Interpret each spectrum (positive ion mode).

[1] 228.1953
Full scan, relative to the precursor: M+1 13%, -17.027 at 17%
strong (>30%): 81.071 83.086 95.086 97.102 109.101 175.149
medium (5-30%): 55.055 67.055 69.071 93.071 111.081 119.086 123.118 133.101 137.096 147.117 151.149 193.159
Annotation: The ion is C13H26NO2+. Class: Fatty Acyls. RT = 15.3 min Collision energy 30.

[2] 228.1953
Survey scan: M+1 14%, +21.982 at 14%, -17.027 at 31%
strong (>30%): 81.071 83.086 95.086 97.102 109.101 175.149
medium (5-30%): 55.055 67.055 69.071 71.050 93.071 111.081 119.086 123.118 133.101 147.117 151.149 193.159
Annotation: The ion is C13H26NO2+. Class: Fatty Acyls. RT = 14.6 min Collision energy 30.

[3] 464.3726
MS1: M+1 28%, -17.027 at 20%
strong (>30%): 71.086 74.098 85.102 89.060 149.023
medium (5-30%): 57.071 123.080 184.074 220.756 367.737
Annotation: The ion is C28H50NO4+. RT = 14.7 min Collision energy 30.

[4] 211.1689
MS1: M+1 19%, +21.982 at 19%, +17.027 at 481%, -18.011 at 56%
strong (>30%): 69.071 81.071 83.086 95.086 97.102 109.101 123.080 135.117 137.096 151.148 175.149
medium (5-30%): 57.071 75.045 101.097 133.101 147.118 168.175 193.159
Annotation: The ion is C13H23O2+. RT = 15.3 min Collision energy 30.

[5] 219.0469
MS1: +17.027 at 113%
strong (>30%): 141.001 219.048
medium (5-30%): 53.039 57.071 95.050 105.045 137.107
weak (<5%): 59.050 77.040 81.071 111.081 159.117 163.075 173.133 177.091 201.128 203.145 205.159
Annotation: C12H10O2S, seen as [M+H]+; assigned to Diphenylsulfone, O=S(=O)(c1ccccc1)c1ccccc1. Class: Benzene and substituted derivatives. RT = 14.6 min Collision energy 30.
Ranked candidates for C12H10O2S [M+H]+: Diphenylsulfone, O=S(=O)(c1ccccc1)c1ccccc1 91% | not listed 9%

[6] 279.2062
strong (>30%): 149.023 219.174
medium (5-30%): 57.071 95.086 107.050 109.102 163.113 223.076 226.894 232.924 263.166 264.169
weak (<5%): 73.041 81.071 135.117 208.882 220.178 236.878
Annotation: Ion C16H27N2O2+, likely [M+H]+ of C16H26N2O2; structure open. Class: Benzene and substituted derivatives. RT = 15.1 min Collision energy 30.
Ranked candidates for C16H26N2O2 [M+H]+: (3,5-ditert-butyl-4-hydroxyphenyl)methylurea, CC(C)(C)c1cc(CNC(N)=O)cc(C(C)(C)C)c1O 26% | CN(Cc1cc(C(C)(C)C)c(O)c(C(C)(C)C)c1)N=O (in silico) 12% | not listed 62%

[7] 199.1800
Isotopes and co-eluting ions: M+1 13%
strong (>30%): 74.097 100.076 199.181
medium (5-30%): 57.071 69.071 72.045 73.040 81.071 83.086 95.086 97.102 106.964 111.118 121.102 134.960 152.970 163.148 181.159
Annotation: Ion C11H23N2O+, likely [M+H]+ of C11H22N2O; structure open. RT = 14.5 min Collision energy 30.
Ranked candidates for C11H22N2O [M+H]+: 3-cyclohexyl-1,1-diethylurea, CCN(CC)C(=O)NC1CCCCC1 10% | not listed 90%

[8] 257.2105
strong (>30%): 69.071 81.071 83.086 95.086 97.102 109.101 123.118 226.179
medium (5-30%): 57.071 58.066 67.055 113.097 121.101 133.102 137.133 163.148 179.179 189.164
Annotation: Ion C15H29O3+, likely [M+H]+ of C15H28O3; structure open. RT = 15.1 min Collision energy 30.

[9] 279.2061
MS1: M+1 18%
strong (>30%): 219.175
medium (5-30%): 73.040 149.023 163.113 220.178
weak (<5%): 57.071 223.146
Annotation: Ion C16H27N2O2+, likely [M+H]+ of C16H26N2O2; structure open. Class: Benzene and substituted derivatives. RT = 15.5 min Collision energy 30.
Ranked candidates for C16H26N2O2 [M+H]+: (3,5-ditert-butyl-4-hydroxyphenyl)methylurea, CC(C)(C)c1cc(CNC(N)=O)cc(C(C)(C)C)c1O 30% | CN(Cc1cc(C(C)(C)C)c(O)c(C(C)(C)C)c1)N=O (in silico) 9% | not listed 61%

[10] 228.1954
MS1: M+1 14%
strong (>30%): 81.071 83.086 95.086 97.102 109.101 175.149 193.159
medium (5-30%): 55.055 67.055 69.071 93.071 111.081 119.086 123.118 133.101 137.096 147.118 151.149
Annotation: The ion is C13H26NO2+. Class: Fatty Acyls. RT = 15.5 min Collision energy 30.

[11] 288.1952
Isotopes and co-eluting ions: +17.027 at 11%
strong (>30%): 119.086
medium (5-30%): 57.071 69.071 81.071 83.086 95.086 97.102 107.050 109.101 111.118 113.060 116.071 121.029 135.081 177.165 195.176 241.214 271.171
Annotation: Ion C18H26NO2+, likely [M+NH4]+ of C18H22O2; structure open. RT = 14.9 min Collision energy 30.
Ranked candidates for C18H22O2 [M+NH4]+: Dicumyl peroxide, CC(C)(OOC(C)(C)c1ccccc1)c1ccccc1 16% | not listed 84%

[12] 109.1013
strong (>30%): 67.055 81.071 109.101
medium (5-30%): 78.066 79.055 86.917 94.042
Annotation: The ion is C8H13+. Possibly formed in the source. RT = 15.5 min Collision energy 30.

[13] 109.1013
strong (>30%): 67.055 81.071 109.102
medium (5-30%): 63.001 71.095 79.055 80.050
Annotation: The ion is C8H13+. RT = 14.5 min Collision energy 30.

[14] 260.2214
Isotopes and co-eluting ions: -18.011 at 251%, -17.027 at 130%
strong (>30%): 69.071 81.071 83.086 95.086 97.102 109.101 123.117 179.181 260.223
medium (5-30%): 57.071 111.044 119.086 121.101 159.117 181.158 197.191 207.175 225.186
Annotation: Ion C14H30NO3+, likely [M+NH4]+ of C14H26O3; structure open. RT = 14.9 min Collision energy 30.

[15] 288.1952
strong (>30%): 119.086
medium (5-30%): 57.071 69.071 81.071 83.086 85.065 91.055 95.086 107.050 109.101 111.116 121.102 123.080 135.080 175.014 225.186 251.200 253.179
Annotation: Ion C18H26NO2+, likely [M+NH4]+ of C18H22O2; structure open. RT = 14.5 min Collision energy 30.
Ranked candidates for C18H22O2 [M+NH4]+: Dicumyl peroxide, CC(C)(OOC(C)(C)c1ccccc1)c1ccccc1 15% | not listed 85%

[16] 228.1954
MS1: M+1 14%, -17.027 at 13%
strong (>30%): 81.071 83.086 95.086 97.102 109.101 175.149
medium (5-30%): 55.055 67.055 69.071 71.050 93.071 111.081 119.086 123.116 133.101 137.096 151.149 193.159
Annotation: The ion is C13H26NO2+. Class: Fatty Acyls. RT = 15.0 min Collision energy 30.

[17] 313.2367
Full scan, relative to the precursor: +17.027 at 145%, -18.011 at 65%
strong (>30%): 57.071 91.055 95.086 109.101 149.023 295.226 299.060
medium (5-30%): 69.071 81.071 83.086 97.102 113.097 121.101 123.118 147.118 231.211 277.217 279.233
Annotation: The ion is C18H33O4+. RT = 14.9 min Collision energy 30.

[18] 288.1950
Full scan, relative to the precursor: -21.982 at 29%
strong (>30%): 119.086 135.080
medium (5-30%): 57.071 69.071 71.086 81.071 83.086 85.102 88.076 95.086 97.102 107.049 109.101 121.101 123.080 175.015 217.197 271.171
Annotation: Ion C18H26NO2+, likely [M+NH4]+ of C18H22O2; structure open. RT = 14.7 min Collision energy 30.
Ranked candidates for C18H22O2 [M+NH4]+: Dicumyl peroxide, CC(C)(OOC(C)(C)c1ccccc1)c1ccccc1 16% | not listed 84%

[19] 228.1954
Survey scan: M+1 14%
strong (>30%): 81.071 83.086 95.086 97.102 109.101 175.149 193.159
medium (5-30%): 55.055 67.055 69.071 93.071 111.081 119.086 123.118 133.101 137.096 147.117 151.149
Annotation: The ion is C13H26NO2+. Class: Fatty Acyls. RT = 14.8 min Collision energy 30.

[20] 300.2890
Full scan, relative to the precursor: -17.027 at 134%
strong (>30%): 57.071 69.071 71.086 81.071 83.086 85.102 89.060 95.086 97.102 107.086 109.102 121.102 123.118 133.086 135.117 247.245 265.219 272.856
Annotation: The ion is C18H38NO2+. RT = 15.4 min Collision energy 30.

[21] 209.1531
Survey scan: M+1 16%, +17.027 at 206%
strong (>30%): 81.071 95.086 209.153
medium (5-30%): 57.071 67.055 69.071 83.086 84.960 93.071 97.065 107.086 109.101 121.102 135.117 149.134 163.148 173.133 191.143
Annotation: The ion is C13H21O2+. Possibly formed in the source. RT = 15.4 min Collision energy 30.

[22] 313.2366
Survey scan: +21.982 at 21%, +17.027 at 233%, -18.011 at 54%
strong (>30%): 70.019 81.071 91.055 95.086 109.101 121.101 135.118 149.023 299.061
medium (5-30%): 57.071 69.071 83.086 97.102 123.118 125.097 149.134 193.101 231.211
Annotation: Ion C18H33O4+, likely [M+H]+ of C18H32O4; structure open. RT = 14.5 min Collision energy 30.

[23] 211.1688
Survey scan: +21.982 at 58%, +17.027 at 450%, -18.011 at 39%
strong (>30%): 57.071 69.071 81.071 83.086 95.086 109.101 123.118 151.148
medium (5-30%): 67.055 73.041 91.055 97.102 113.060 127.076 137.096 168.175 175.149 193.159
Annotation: The ion is C13H23O2+. RT = 14.6 min Collision energy 30.

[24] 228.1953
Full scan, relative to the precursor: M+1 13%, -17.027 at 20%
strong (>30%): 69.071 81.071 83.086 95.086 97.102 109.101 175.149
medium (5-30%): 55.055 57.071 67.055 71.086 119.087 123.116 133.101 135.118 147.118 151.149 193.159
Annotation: The ion is C13H26NO2+. Class: Fatty Acyls. RT = 15.1 min Collision energy 30.

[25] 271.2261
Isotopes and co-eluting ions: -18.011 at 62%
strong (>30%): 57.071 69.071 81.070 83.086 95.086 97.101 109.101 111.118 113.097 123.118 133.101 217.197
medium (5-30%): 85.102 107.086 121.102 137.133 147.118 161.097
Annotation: Ion C16H31O3+, likely [M+H]+ of C16H30O3; structure open. Class: Fatty Acyls. RT = 15.2 min Collision energy 30.

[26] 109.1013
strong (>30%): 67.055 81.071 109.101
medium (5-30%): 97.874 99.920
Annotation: The ion is C8H13+. RT = 15.2 min Collision energy 30.

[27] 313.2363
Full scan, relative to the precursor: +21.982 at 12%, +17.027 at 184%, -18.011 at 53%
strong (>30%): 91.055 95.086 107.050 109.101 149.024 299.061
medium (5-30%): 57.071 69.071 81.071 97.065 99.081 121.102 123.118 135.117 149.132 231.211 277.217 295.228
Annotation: The ion is C18H33O4+. RT = 14.7 min Collision energy 30.

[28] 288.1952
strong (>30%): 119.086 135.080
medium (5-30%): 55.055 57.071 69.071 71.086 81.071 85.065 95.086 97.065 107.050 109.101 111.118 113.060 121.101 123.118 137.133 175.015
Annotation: Ion C18H26NO2+, likely [M+NH4]+ of C18H22O2; structure open. RT = 15.1 min Collision energy 30.
Ranked candidates for C18H22O2 [M+NH4]+: Dicumyl peroxide, CC(C)(OOC(C)(C)c1ccccc1)c1ccccc1 16% | not listed 84%

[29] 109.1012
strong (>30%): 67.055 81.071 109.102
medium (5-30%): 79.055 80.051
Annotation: The ion is C8H13+. RT = 14.6 min Collision energy 30.

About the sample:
Species: Homo sapiens
Acquired on: Agilent 6545 QTOF
Genotype: KDM2B knockdown (shKDM2B)
Extract: 80% methanol
Strain: MDA-MB-231
Material: breast cancer cells
Sample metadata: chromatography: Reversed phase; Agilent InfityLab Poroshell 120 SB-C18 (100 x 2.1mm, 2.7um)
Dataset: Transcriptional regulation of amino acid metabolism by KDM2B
